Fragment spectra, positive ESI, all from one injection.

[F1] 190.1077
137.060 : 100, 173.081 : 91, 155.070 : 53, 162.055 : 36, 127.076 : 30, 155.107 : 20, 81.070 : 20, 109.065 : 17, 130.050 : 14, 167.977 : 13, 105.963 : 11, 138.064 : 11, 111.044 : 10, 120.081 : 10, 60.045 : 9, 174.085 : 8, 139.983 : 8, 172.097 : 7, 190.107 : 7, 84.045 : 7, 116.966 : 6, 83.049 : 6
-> Composition C8H16NO4+; not identified further. (p = 1.00). Retention 1.5 min.
Peak assignments: 190.107 C8H16NO4+ precursor; 173.081 C8H13O4+; 172.097 C8H14NO3+; 155.070 C8H11O3+; 137.060 C8H9O2+; 127.076 C7H11O2+; 111.044 C6H7O2+; 109.065 C7H9O+; 83.049 C5H7O+; 81.070 C6H9+

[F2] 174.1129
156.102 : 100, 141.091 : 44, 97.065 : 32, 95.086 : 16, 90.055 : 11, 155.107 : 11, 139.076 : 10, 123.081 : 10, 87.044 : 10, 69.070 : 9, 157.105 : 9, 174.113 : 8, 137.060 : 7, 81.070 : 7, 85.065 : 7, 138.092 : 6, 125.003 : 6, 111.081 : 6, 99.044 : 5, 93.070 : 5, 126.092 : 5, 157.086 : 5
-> Composition C8H16NO3+; not identified further. (p = 0.94). Retention 1.5 min.
Peak assignments: 174.113 C8H16NO3+ precursor; 157.086 C8H13O3+; 156.102 C8H14NO2+; 139.076 C8H11O2+; 138.092 C8H12NO+; 126.092 C7H12NO+; 111.081 C7H11O+; 99.044 C5H7O2+; 97.065 C6H9O+; 95.086 C7H11+; 93.070 C7H9+; 90.055 C3H8NO2+; 87.044 C4H7O2+; 85.065 C5H9O+; 81.070 C6H9+; 69.070 C5H9+

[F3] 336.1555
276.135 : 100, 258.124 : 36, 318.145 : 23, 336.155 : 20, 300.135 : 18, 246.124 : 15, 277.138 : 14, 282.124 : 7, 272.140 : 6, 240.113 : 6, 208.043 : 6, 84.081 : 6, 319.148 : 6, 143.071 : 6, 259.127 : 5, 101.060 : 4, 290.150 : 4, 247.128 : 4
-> Ion C16H22N3O5+, likely [M+H]+ of C16H21N3O5; structure open. (p = 0.93). Retention 1.5 min.
Peak assignments: 336.155 C16H22N3O5+ precursor; 318.145 C16H20N3O4+; 300.135 C16H18N3O3+; 290.150 C15H20N3O3+; 282.124 C16H16N3O2+; 276.135 C14H18N3O3+; 272.140 C15H18N3O2+; 258.124 C14H16N3O2+; 246.124 C13H16N3O2+; 240.113 C14H14N3O+; 143.071 C7H11O3+; 101.060 C5H9O2+; 84.081 C5H10N+

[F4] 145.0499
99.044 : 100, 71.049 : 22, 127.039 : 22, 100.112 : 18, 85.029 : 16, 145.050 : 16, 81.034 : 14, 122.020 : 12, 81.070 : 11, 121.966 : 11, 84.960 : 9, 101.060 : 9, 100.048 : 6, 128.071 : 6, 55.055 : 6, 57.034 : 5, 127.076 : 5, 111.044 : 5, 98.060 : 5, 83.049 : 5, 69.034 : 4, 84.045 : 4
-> Composition C6H9O4+; not identified further. (p = 1.00). Retention 1.7 min.
Peak assignments: 145.050 C6H9O4+ precursor; 127.039 C6H7O3+; 101.060 C5H9O2+; 99.044 C5H7O2+; 85.029 C4H5O2+; 83.049 C5H7O+; 81.034 C5H5O+; 71.049 C4H7O+; 69.034 C4H5O+; 57.034 C3H5O+; 55.055 C4H7+

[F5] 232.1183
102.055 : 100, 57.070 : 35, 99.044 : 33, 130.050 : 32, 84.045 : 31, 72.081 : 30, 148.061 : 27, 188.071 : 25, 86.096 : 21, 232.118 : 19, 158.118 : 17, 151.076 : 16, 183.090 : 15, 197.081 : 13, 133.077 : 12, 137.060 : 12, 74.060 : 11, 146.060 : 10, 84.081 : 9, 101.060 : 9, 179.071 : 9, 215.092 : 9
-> Ion formula probably C10H18NO5+. (p = 0.79). Retention 1.5 min.
Peak assignments: 232.118 C10H18NO5+ precursor; 215.092 C10H15O5+; 197.081 C10H13O4+; 183.090 C9H13NO3+•; 179.071 C10H11O3+; 158.118 C8H16NO2+; 151.076 C9H11O2+; 148.061 C5H10NO4+; 146.060 C9H8NO+; 137.060 C8H9O2+; 130.050 C5H8NO3+; 102.055 C4H8NO2+; 101.060 C5H9O2+; 99.044 C5H7O2+; 86.096 C5H12N+; 84.081 C5H10N+; 84.045 C4H6NO+; 74.060 C3H8NO+; 72.081 C4H10N+; 57.070 C4H9+

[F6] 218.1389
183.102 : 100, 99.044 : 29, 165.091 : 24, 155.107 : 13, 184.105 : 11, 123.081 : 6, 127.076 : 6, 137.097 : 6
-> Ion C10H20NO4+, likely [M+NH4]+ of C10H16O4; structure open. (p = 0.99). Retention 1.6 min.
Chance of each structure for C10H16O4 [M+NH4]+: 6,9-dioxo-decanoic acid, CC(=O)CCC(=O)CCCCC(=O)O: 18%; something else: 82%
Peak assignments: 183.102 C10H15O3+; 165.091 C10H13O2+; 155.107 C9H15O2+; 137.097 C9H13O+; 127.076 C7H11O2+; 123.081 C8H11O+; 99.044 C5H7O2+

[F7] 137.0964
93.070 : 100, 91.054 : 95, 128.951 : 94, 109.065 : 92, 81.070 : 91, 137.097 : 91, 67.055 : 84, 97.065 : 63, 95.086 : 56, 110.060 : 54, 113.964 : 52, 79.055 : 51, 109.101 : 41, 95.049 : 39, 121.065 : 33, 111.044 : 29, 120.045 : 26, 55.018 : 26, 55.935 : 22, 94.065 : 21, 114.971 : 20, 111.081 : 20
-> Composition C9H13O+; not identified further. (p = 1.00). Retention 1.5 min.
Peak assignments: 137.097 C9H13O+ precursor; 121.065 C8H9O+; 111.081 C7H11O+; 109.101 C8H13+; 109.065 C7H9O+; 97.065 C6H9O+; 95.086 C7H11+; 95.049 C6H7O+; 93.070 C7H9+; 91.054 C7H7+; 81.070 C6H9+; 79.055 C6H7+; 67.055 C5H7+; 55.018 C3H3O+

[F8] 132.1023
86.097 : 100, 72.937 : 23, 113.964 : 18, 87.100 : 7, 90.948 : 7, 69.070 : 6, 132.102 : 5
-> Ion C6H14NO2+, likely [M+H]+ of C6H13NO2; structure open. Class: Carboxylic acids and derivatives. (p = 0.98). Retention 1.6 min.
Chance of each structure for C6H13NO2 [M+H]+: Leucine, CC(C)CC(N)C(=O)O: 22%; Isoleucine, CCC(C)C(N)C(=O)O: 12%; Norleucine, CCCCC(N)C(=O)O: 5%; something else: 61%
Peak assignments: 132.102 C6H14NO2+ precursor; 86.097 C5H12N+; 69.070 C5H9+

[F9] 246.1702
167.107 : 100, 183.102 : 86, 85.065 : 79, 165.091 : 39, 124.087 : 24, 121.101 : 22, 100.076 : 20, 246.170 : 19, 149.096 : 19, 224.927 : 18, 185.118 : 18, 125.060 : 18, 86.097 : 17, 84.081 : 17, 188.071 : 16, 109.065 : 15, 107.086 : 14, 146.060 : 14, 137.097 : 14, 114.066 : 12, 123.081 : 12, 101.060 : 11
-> Ion C12H24NO4+, likely [M+NH4]+ of C12H20O4; structure open. (p = 0.92). Retention 1.5 min.
Peak assignments: 246.170 C12H24NO4+ precursor; 185.118 C10H17O3+; 183.102 C10H15O3+; 167.107 C10H15O2+; 165.091 C10H13O2+; 149.096 C10H13O+; 137.097 C9H13O+; 125.060 C7H9O2+; 123.081 C8H11O+; 121.101 C9H13+; 109.065 C7H9O+; 107.086 C8H11+; 101.060 C5H9O2+; 85.065 C5H9O+

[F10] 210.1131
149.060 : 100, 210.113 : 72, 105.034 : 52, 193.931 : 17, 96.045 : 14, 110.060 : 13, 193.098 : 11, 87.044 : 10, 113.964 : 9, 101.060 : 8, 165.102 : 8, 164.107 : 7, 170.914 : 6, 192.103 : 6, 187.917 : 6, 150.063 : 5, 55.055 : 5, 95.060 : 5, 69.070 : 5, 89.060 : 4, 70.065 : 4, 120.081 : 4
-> Composition C11H16NO3+; not identified further. (p = 0.96). Retention 1.5 min.
Chance of each structure for C11H15NO3 [M+H]+: N,N-bis(2-hydroxyethyl)benzamide, O=C(c1ccccc1)N(CCO)CCO: 21%; something else: 79%
Peak assignments: 210.113 C11H16NO3+ precursor; 192.103 C11H14NO2+; 164.107 C10H14NO+; 149.060 C9H9O2+; 120.081 C8H10N+; 110.060 C6H8NO+; 105.034 C7H5O+; 101.060 C5H9O2+; 96.045 C5H6NO+; 87.044 C4H7O2+; 70.065 C4H8N+; 69.070 C5H9+; 55.055 C4H7+

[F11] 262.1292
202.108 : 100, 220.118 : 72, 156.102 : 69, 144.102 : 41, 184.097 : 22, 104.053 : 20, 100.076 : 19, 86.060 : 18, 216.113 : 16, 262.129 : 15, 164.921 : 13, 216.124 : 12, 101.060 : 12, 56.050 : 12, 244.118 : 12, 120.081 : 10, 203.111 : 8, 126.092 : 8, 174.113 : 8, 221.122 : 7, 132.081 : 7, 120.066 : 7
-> Ion C11H20NO6+, likely [M+H]+ of C11H19NO6; structure open. Class: Carboxylic acids and derivatives. (p = 0.97). Retention 1.6 min.
Peak assignments: 262.129 C11H20NO6+ precursor; 244.118 C11H18NO5+; 220.118 C9H18NO5+; 216.124 C10H18NO4+; 202.108 C9H16NO4+; 184.097 C9H14NO3+; 174.113 C8H16NO3+; 156.102 C8H14NO2+; 144.102 C7H14NO2+; 132.081 C9H10N+; 126.092 C7H12NO+; 120.081 C8H10N+; 120.066 C4H10NO3+; 101.060 C5H9O2+; 100.076 C5H10NO+; 86.060 C4H8NO+; 56.050 C3H6N+

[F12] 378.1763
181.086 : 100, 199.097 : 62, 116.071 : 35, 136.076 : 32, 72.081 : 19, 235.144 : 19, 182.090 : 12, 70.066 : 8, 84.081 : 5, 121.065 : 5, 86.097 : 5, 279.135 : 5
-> Composition C16H28NO9+; not identified further. (p = 0.99). Retention 1.6 min.
Peak assignments: 199.097 C10H15O4+; 181.086 C10H13O3+; 121.065 C8H9O+

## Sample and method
Sample origin: Homo sapiens
MS platform: Q Exactive
Study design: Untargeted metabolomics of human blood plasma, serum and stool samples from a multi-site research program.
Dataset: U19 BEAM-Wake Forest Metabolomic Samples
